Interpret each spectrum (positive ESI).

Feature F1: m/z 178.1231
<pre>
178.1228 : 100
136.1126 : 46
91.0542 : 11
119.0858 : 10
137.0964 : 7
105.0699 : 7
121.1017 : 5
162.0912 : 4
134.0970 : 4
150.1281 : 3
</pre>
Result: Likely formula C11H15NO ([M+H]+, ion C11H16NO+). (p = 0.93). RT 3.4 min.
Peak formulas, by exact mass: 91.0542 C7H7+ loss of C4H9NO | 105.0699 C8H9+ loss of C3H7NO | 119.0858 C9H11+ loss of C2H5NO | 121.1017 C9H13+ loss of C2H3NO | 134.0970 C9H12N+ loss of C2H4O | 136.1126 C9H14N+ loss of C2H2O | 137.0964 C9H13O+ loss of C2H3N | 150.1281 C10H16N+ loss of CO | 162.0912 C10H12NO+ loss of CH4 | 178.1228 C11H16NO+ precursor

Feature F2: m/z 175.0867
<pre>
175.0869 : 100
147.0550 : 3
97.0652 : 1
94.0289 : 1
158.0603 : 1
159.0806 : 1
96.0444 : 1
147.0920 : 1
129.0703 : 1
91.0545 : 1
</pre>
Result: Composition C10H11N2O+; not identified further. (p = 0.98). RT 3.4 min.
Peak formulas, by exact mass: 91.0545 C7H7+ loss of C3H4N2O | 94.0289 C5H4NO+ loss of C5H7N | 96.0444 C5H6NO+ loss of C5H5N | 97.0652 C6H9O+ loss of C4H2N2 | 147.0550 C8H7N2O+ loss of C2H4 | 147.0920 C9H11N2+ loss of CO | 158.0603 C10H8NO+ loss of NH3 | 175.0869 C10H11N2O+ precursor
Chance of each structure for C10H10N2O [M+H]+: 0.13 2,3-dihydro-1H-pyrazolo[1,2-a]indazol-5-one, O=c1c2ccccc2n2n1CCC2 | 0.04 2-oxo-5,6,7,8-tetrahydro-1H-quinoline-3-carbonitrile, N#Cc1cc2c([nH]c1=O)CCCC2 | 0.83 something else

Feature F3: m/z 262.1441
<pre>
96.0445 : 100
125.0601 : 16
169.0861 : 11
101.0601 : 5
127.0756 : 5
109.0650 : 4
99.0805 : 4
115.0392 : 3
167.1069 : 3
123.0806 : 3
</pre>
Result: Composition C15H20NO3+; not identified further. (p = 1.00). RT 3.6 min.
Peak formulas, by exact mass: 96.0445 C5H6NO+ | 101.0601 C5H9O2+ | 109.0650 C7H9O+ | 125.0601 C7H9O2+ | 127.0756 C7H11O2+ | 169.0861 C9H13O3+ loss of C6H7N

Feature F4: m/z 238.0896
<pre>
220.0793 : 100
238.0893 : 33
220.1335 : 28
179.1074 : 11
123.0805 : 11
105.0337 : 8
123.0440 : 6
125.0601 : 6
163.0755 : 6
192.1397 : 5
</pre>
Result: Composition C12H16NO2S+; not identified further. (p = 0.96). RT 3.6 min.
Peak formulas, by exact mass: 105.0337 C7H5O+ | 123.0440 C7H7O2+ | 123.0805 C8H11O+ | 125.0601 C7H9O2+ | 163.0755 C10H11O2+ loss of C2H5NS | 179.1074 C11H15O2+ loss of CHNS | 220.0793 C12H14NOS+ loss of H2O | 238.0893 C12H16NO2S+ precursor

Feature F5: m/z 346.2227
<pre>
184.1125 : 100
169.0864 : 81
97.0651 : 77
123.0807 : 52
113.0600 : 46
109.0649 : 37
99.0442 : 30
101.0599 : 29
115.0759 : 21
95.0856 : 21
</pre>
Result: Ion formula probably C17H32NO6+. (p = 0.90). RT 3.6 min.
Peak formulas, by exact mass: 95.0856 C7H11+ | 97.0651 C6H9O+ | 99.0442 C5H7O2+ | 101.0599 C5H9O2+ | 109.0649 C7H9O+ | 113.0600 C6H9O2+ | 115.0759 C6H11O2+ | 123.0807 C8H11O+ | 169.0864 C9H13O3+ | 184.1125 C13H14N+

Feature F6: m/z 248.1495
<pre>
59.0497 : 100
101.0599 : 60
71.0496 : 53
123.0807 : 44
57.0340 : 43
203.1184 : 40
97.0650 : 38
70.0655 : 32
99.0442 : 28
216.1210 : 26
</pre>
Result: Composition C11H22NO5+; not identified further. (p = 1.00). RT 3.7 min.
Peak formulas, by exact mass: 57.0340 C3H5O+ | 59.0497 C3H7O+ | 71.0496 C4H7O+ | 97.0650 C6H9O+ | 99.0442 C5H7O2+ | 101.0599 C5H9O2+ | 123.0807 C8H11O+

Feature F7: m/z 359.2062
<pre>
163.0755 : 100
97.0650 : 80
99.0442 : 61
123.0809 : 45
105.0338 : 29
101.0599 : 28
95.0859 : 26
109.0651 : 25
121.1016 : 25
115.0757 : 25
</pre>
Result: Composition C18H31O7+; not identified further. (p = 0.90). RT 3.8 min.
Peak formulas, by exact mass: 95.0859 C7H11+ | 97.0650 C6H9O+ | 99.0442 C5H7O2+ | 101.0599 C5H9O2+ | 105.0338 C7H5O+ | 109.0651 C7H9O+ | 115.0757 C6H11O2+ | 121.1016 C9H13+ | 123.0809 C8H11O+ | 163.0755 C10H11O2+

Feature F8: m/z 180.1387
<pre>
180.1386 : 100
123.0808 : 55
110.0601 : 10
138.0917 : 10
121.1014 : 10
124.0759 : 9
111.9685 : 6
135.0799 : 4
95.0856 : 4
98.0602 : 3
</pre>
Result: Composition C11H18NO+; not identified further. (p = 1.00). RT 3.9 min.
Peak formulas, by exact mass: 95.0856 C7H11+ loss of C4H7NO | 98.0602 C5H8NO+ loss of C6H10 | 110.0601 C6H8NO+ loss of C5H10 | 121.1014 C9H13+ loss of C2H5NO | 123.0808 C8H11O+ loss of C3H7N | 124.0759 C7H10NO+ loss of C4H8 | 135.0799 C9H11O+ loss of C2H7N | 138.0917 C8H12NO+ loss of C3H6 | 180.1386 C11H18NO+ precursor

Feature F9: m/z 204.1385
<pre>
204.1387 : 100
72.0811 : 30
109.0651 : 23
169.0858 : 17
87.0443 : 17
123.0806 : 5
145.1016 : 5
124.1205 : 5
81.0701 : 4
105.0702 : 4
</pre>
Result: Composition C13H18NO+; not identified further. (p = 0.99). RT 3.9 min.
Peak formulas, by exact mass: 72.0811 C4H10N+ | 81.0701 C6H9+ | 105.0702 C8H9+ loss of C5H9NO | 109.0651 C7H9O+ loss of C6H9N | 123.0806 C8H11O+ loss of C5H7N | 145.1016 C11H13+ loss of C2H5NO | 204.1387 C13H18NO+ precursor

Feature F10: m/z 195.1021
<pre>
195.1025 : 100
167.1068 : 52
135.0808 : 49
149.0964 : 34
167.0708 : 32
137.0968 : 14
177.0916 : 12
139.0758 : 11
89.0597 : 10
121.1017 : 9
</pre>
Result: Likely formula C11H14O3 ([M+H]+, ion C11H15O3+). (p = 0.82). RT 4.0 min.
Peak formulas, by exact mass: 121.1017 C9H13+ loss of C2H2O3 | 135.0808 C9H11O+ loss of C2H4O2 | 137.0968 C9H13O+ loss of C2H2O2 | 139.0758 C8H11O2+ loss of C3H4O | 149.0964 C10H13O+ loss of CH2O2 | 167.0708 C9H11O3+ loss of C2H4 | 167.1068 C10H15O2+ loss of CO | 177.0916 C11H13O2+ loss of H2O | 195.1025 C11H15O3+ precursor

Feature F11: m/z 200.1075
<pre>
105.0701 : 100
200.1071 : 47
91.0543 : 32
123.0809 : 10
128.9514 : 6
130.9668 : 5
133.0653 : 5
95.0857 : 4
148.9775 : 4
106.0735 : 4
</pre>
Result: Composition C13H14NO+; not identified further. (p = 0.98). RT 4.1 min.
Peak formulas, by exact mass: 91.0543 C7H7+ | 95.0857 C7H11+ | 105.0701 C8H9+ loss of C5H5NO | 123.0809 C8H11O+ loss of C5H3N | 133.0653 C9H9O+ loss of C4H5N | 200.1071 C13H14NO+ precursor

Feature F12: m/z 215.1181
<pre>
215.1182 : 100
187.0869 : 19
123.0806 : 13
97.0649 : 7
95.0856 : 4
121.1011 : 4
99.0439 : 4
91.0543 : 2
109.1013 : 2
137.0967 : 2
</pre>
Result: Likely formula C13H14N2O ([M+H]+, ion C13H15N2O+). (p = 0.73). RT 4.1 min.
Peak formulas, by exact mass: 91.0543 C7H7+ | 95.0856 C7H11+ | 97.0649 C6H9O+ | 121.1011 C9H13+ loss of C4H2N2O | 123.0806 C8H11O+ loss of C5H4N2 | 137.0967 C9H13O+ loss of C4H2N2 | 187.0869 C11H11N2O+ loss of C2H4 | 215.1182 C13H15N2O+ precursor

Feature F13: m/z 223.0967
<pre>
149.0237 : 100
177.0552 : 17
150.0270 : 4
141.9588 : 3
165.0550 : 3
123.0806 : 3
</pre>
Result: Best structure, with high confidence: Diethyl phthalate, CCOC(=O)c1ccccc1C(=O)OCC (C12H14O4, [M+H]+). (p = 0.92). RT 4.6 min.
Peak formulas, by exact mass: 149.0237 C8H5O3+ loss of C4H10O | 177.0552 C10H9O3+ loss of C2H6O
Chance of each structure for C12H14O4 [M+H]+: 0.92 Diethyl phthalate, CCOC(=O)c1ccccc1C(=O)OCC | 0.08 something else

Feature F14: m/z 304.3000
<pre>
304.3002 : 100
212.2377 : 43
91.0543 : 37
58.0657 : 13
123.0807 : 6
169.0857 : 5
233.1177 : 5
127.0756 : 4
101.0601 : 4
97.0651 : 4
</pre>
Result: Composition C21H38N+; not identified further. Class: Benzene and substituted derivatives. (p = 1.00). RT 5.4 min.
Peak formulas, by exact mass: 58.0657 C3H8N+ | 91.0543 C7H7+ | 212.2377 C14H30N+ loss of C7H8 | 304.3002 C21H38N+ precursor

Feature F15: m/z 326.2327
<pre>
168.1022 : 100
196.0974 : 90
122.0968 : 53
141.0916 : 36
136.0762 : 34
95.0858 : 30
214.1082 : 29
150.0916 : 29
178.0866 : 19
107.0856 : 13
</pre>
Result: Composition C18H32NO4+; not identified further. (p = 1.00). RT 6.1 min.
Peak formulas, by exact mass: 95.0858 C7H11+ | 107.0856 C8H11+ | 122.0968 C8H12N+ | 136.0762 C8H10NO+ | 141.0916 C8H13O2+ | 150.0916 C9H12NO+ | 168.1022 C9H14NO2+ | 178.0866 C10H12NO2+ | 196.0974 C10H14NO3+ | 214.1082 C10H16NO4+

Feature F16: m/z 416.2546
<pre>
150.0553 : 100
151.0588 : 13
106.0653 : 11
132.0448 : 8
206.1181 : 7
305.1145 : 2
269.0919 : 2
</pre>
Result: Likely formula C23H30N2O4 ([M+NH4]+, ion C23H34N3O4+). Class: Benzene and substituted derivatives. (p = 0.97). RT 6.2 min.
Peak formulas, by exact mass: 106.0653 C7H8N+ | 132.0448 C8H6NO+ | 150.0553 C8H8NO2+ | 206.1181 C12H16NO2+
Chance of each structure for C23H30N2O4 [M+NH4]+: 0.10 CC(C)COC(=O)Nc1ccc(Cc2ccc(NC(=O)OCC(C)C)cc2)cc1 | 0.09 CC(C)(C)OC(=O)Nc1ccc(Cc2ccc(NC(=O)OC(C)(C)C)cc2)cc1 | 0.06 CCC(C)OC(=O)Nc1ccc(Cc2ccc(NC(=O)OC(C)CC)cc2)cc1 | 0.05 CCCCOC(=O)Nc1ccc(Cc2ccc(NC(=O)OCCCC)cc2)cc1 | 0.03 CC(C)(C)OC(=O)c1cc(Cc2ccc(N)c(C(=O)OC(C)(C)C)c2)ccc1N | 0.67 something else

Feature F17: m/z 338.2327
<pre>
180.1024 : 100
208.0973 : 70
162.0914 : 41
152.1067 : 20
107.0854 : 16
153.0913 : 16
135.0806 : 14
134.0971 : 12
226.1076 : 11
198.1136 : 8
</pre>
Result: Composition C19H32NO4+; not identified further. (p = 1.00). RT 6.3 min.
Peak formulas, by exact mass: 107.0854 C8H11+ | 134.0971 C9H12N+ | 135.0806 C9H11O+ | 152.1067 C9H14NO+ | 153.0913 C9H13O2+ | 162.0914 C10H12NO+ | 180.1024 C10H14NO2+ | 198.1136 C10H16NO3+ | 208.0973 C11H14NO3+ | 226.1076 C11H16NO4+

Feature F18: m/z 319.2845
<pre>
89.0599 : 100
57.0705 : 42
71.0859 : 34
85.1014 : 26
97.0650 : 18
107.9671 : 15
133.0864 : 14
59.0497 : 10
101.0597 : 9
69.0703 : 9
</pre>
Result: Likely formula C18H38O4 ([M+H]+, ion C18H39O4+). Class: Organooxygen compounds. (p = 0.86). RT 6.5 min.
Peak formulas, by exact mass: 57.0705 C4H9+ | 59.0497 C3H7O+ | 69.0703 C5H9+ | 71.0859 C5H11+ | 85.1014 C6H13+ | 97.0650 C6H9O+ | 101.0597 C5H9O2+
Chance of each structure for C18H38O4 [M+H]+: 0.21 Triethylene Glycol Monododecyl Ether, CCCCCCCCCCCCOCCOCCOCCO | 0.79 something else

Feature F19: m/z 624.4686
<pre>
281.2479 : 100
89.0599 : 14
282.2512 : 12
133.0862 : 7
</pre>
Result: Likely formula C32H62O10 ([M+NH4]+, ion C32H66NO10+). (p = 0.99). RT 6.9 min.
Peak formulas, by exact mass: 89.0599 C4H9O2+ | 133.0862 C6H13O3+ | 281.2479 C18H33O2+
Chance of each structure for C32H62O10 [M+NH4]+: 0.18 CCCCCCC=CCCCCCCCC(=O)OCCOCCOCCOCCOCCOCCOCCOCCO (in silico) | 0.82 something else

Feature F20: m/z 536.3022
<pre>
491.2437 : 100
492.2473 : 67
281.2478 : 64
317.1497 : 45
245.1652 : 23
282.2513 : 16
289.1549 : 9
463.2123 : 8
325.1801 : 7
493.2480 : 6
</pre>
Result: Not annotated. RT 6.9 min.

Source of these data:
Organism: Homo sapiens
Instrument: Q Exactive
Study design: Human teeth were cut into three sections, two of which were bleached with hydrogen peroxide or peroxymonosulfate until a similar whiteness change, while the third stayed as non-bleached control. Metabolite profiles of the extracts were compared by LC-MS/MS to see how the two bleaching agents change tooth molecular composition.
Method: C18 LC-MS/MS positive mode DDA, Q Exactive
Treatment: peroxymonosulfate bleaching
Material: tooth crown (enamel and dentin)
Data set: phase 3 300 human teeth samples
